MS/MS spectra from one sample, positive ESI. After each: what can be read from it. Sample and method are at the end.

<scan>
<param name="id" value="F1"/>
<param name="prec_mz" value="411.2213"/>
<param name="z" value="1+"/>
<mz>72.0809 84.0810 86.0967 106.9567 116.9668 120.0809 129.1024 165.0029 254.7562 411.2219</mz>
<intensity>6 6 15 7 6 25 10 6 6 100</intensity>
<assignment>"C4H10N+" "C5H10N+" "C5H12N+" "" "" "C8H10N+" "C6H13N2O+" "C5H4NNaO4+•" "" "C17H32N4NaO6+ precursor"</assignment>
</scan>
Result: Likely formula C17H32N4O6 ([M+Na]+, ion C17H32N4NaO6+). Likely class: Polypeptides. This ion alone may not settle the call. tR 155 s.

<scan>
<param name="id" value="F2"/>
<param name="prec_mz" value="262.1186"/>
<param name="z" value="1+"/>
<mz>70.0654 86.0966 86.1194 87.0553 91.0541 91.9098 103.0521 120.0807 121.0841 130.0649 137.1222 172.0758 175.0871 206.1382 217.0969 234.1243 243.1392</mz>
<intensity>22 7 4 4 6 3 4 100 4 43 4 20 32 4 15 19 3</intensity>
<assignment>"C4H8N+ loss of C9H8N2O3" "C5H12N+ loss of C8H4N2O3" "" "" "C7H7+ loss of C6H9N3O3" "" "" "C8H10N+ loss of C5H6N2O3" "" "C9H8N+ loss of C4H8N2O3" "" "C11H10NO+ loss of C2H6N2O2" "C10H11N2O+ loss of C3H5NO2" "" "C12H13N2O2+ loss of CH3NO" "C12H16N3O2+ loss of CO" ""</assignment>
</scan>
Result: Likely formula C13H15N3O3 ([M+H]+, ion C13H16N3O3+). Likely class: Carboxylic acids and derivatives. tR 179 s.
Structure candidates, most likely first: 2-[(2S,5S)-5-benzyl-3,6-dioxopiperazin-2-yl]acetamide, NC(=O)CC1NC(=O)C(Cc2ccccc2)NC1=O as [M+H]+ (in silico) 0.15 | asparaginyl-phenylalanine, NC(=O)CC(N)C(=O)NC(Cc1ccccc1)C(=O)O as [M+H-H2O]+ 0.08 | not listed 0.77

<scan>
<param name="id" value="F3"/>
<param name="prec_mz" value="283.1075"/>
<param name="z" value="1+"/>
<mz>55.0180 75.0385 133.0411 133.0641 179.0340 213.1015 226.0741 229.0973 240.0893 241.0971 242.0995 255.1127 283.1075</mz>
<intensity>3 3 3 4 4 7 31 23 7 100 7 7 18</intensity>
<assignment>"" "" "" "" "" "C13H13N2O+ loss of C3H2O2" "C13H10N2O2+•" "C13H13N2O2+ loss of C3H2O" "" "C14H13N2O2+ loss of C2H2O" "" "C15H15N2O2+ loss of CO" "C16H15N2O3+ precursor"</assignment>
</scan>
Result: Best ion formula, uncertain: C16H15N2O3+. This ion alone may not settle the call. tR 214 s.

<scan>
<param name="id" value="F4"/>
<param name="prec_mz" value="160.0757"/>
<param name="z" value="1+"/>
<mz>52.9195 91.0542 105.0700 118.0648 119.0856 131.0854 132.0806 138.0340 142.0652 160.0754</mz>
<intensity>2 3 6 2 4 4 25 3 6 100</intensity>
<assignment>"" "C7H7+ loss of C3H3NO" "C8H9+ loss of C2HNO" "C8H8N+ loss of C2H2O" "" "" "C9H10N+ loss of CO" "" "C10H8N+ loss of H2O" "C10H10NO+ precursor"</assignment>
</scan>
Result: Likely formula C10H9NO ([M+H]+, ion C10H10NO+). tR 222 s.
Structure candidates for C10H9NO [M+H]+, most likely first: 8-Hydroxyquinaldine, Cc1ccc2cccc(O)c2n1 0.28 | Hydroxymethylquinoline, Cc1cc(O)c2ccccc2n1 0.04 | not listed 0.68

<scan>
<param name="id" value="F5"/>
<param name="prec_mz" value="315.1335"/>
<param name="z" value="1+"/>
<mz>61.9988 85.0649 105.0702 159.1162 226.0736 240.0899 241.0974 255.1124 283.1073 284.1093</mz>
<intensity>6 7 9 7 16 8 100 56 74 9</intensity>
<assignment>"" "C5H9O+" "C8H9+" "C12H15+ loss of C5H4N2O4" "C13H10N2O2+•" "" "C14H13N2O2+ loss of C3H6O2" "C15H15N2O2+ loss of C2H4O2" "C16H15N2O3+ loss of CH4O" ""</assignment>
</scan>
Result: Likely formula C17H18N2O4 ([M+H]+, ion C17H19N2O4+). tR 245 s.

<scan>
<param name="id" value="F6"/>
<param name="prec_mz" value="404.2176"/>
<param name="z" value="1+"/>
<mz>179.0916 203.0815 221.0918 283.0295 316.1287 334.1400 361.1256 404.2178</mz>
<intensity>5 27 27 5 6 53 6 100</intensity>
<assignment>"C7H15O5+" "C11H11N2O2+" "C11H13N2O3+ loss of C10H17NO2" "" "C16H18N3O4+ loss of C5H12O" "C16H20N3O5+ loss of C5H10" "" "C21H30N3O5+ precursor"</assignment>
</scan>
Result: Likely formula C21H29N3O5 ([M+H]+, ion C21H30N3O5+). tR 313 s.

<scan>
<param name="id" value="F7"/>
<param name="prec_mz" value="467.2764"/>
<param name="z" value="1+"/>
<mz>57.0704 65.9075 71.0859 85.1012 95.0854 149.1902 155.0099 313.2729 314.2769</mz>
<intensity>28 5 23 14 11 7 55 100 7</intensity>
<assignment>"C4H9+" "" "C5H11+" "C6H13+" "C7H11+" "" "C3H8O5P+" "C19H37O3+ loss of C3H7O5P" ""</assignment>
</scan>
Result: Composition C22H44O8P+; not identified further. Likely class: Glycerophospholipids. tR 385 s.

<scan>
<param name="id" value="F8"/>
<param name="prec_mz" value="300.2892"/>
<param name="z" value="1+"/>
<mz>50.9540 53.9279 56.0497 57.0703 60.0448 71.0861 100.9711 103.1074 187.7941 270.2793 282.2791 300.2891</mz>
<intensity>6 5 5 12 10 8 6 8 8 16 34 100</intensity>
<assignment>"" "" "C3H6N+" "C4H9+" "C2H6NO+" "C5H11+" "" "" "" "C17H36NO+ loss of CH2O" "C18H36NO+ loss of H2O" "C18H38NO2+ precursor"</assignment>
</scan>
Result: Composition C18H38NO2+; not identified further. tR 385 s.
Structure candidates for C18H37NO2 [M+H]+, most likely first: 3-dehydro-sphinganine, CCCCCCCCCCCCCCCC(=O)C(N)CO 0.12 | Pachastrissamine, CCCCCCCCCCCCCCC1OCC(N)C1O 0.06 | not listed 0.82

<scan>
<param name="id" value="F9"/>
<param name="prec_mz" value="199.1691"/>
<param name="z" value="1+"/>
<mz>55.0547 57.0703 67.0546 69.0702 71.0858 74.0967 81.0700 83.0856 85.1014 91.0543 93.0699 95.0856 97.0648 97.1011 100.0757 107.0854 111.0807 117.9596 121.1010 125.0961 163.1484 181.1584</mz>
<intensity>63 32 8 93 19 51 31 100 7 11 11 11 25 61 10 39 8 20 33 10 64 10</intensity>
<assignment>"C4H7+ loss of C8H16O2" "C4H9+ loss of C8H14O2" "C5H7+ loss of C7H16O2" "C5H9+ loss of C7H14O2" "C5H11+ loss of C7H12O2" "" "C6H9+ loss of C6H14O2" "C6H11+ loss of C6H12O2" "C6H13+ loss of C6H10O2" "C7H7+ loss of C5H16O2" "C7H9+ loss of C5H14O2" "C7H11+ loss of C5H12O2" "C6H9O+ loss of C6H14O" "C7H13+ loss of C5H10O2" "" "C8H11+ loss of C4H12O2" "C7H11O+ loss of C5H12O" "" "C9H13+ loss of C3H10O2" "C8H13O+ loss of C4H10O" "C12H19+ loss of 2 H2O" "C12H21O+ loss of H2O"</assignment>
</scan>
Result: Composition C12H23O2+; not identified further. tR 417 s.
Structure candidates, most likely first: 5-Dodecanolide, CCCCCCCC1CCCC(=O)O1 as [M+H]+ 0.30 | 3-hydroxylauric acid, CCCCCCCCCC(O)CC(=O)O as [M+H-H2O]+ 0.03 | not listed 0.67

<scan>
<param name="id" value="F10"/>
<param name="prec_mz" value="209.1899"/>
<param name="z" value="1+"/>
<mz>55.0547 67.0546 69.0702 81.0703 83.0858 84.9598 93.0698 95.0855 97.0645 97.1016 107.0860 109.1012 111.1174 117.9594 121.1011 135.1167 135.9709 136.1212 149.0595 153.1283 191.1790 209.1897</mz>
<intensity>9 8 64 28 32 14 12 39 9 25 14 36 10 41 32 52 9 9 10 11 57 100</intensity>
<assignment>"C4H7+ loss of C10H18O" "C5H7+ loss of C9H18O" "C5H9+ loss of C9H16O" "C6H9+ loss of C8H16O" "C6H11+ loss of C8H14O" "" "C7H9+ loss of C7H16O" "C7H11+ loss of C7H14O" "C6H9O+ loss of C8H16" "C7H13+ loss of C7H12O" "C8H11+ loss of C6H14O" "C8H13+ loss of C6H12O" "C8H15+ loss of C6H10O" "" "C9H13+ loss of C5H12O" "C10H15+ loss of C4H10O" "" "" "" "C10H17O+ loss of C4H8" "C14H23+ loss of H2O" "C14H25O+ precursor"</assignment>
</scan>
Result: Composition C14H25O+; not identified further. Likely class: Fatty Acyls. tR 419 s.

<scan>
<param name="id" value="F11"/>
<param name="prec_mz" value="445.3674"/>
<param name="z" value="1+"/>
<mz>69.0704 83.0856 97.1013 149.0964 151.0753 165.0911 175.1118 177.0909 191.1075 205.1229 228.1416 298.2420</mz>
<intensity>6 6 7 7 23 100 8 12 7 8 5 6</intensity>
<assignment>"C5H9+" "C6H11+" "C7H13+" "C10H13O+" "C9H11O2+" "C10H13O2+" "C12H15O+" "C11H13O2+" "C12H15O2+" "C13H17O2+" "" ""</assignment>
</scan>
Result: Composition C29H49O3+; not identified further. Likely class: Prenol lipids. tR 492 s.

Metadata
Source: Rattus
MS platform: Q Exactive
Preparation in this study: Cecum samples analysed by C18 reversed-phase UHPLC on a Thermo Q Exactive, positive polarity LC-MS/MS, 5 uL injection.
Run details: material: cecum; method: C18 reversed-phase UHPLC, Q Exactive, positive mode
Project: SEED - Rat Cecum
